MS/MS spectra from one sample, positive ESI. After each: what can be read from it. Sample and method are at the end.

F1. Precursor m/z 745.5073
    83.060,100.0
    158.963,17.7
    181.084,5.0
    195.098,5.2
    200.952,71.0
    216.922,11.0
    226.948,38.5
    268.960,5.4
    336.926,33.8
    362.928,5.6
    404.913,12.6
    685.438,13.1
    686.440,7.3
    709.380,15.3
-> Not annotated. tR 11.3 min.

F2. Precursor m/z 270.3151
    186.220,41.3 C12H28N+ (C6H12 lost)
    187.222,4.2
    203.062,4.5
    270.314,100.0 C18H40N+ precursor
-> Ion formula C18H40N+; adduct and structure open. Class: Organonitrogen compounds. tR 11.5 min.

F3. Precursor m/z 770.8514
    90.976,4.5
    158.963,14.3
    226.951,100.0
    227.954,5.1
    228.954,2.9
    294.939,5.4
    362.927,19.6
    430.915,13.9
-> Not annotated. tR 11.7 min.

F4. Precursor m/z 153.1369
    96.080,14.1 C6H10N+ (C3H7N lost)
    125.107,8.5 C7H13N2+ (C2H4 lost)
    153.137,100.0 C9H17N2+ precursor
-> Ion formula C9H17N2+; adduct and structure open. tR 11.8 min.

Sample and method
Species: Mus musculus
Acquired on: maXis
Preparation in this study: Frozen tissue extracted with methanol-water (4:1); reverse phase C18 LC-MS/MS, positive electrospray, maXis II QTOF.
This injection: latitude and longitude as deposited: 32.88 N, 117.23 W; material: small intestine; medium: normal chow; treatment: gavage of labeled Phe-CA; sex: male; method: C18 reverse phase, ESI positive, maXis II; extract: methanol-water (4:1)
Dataset: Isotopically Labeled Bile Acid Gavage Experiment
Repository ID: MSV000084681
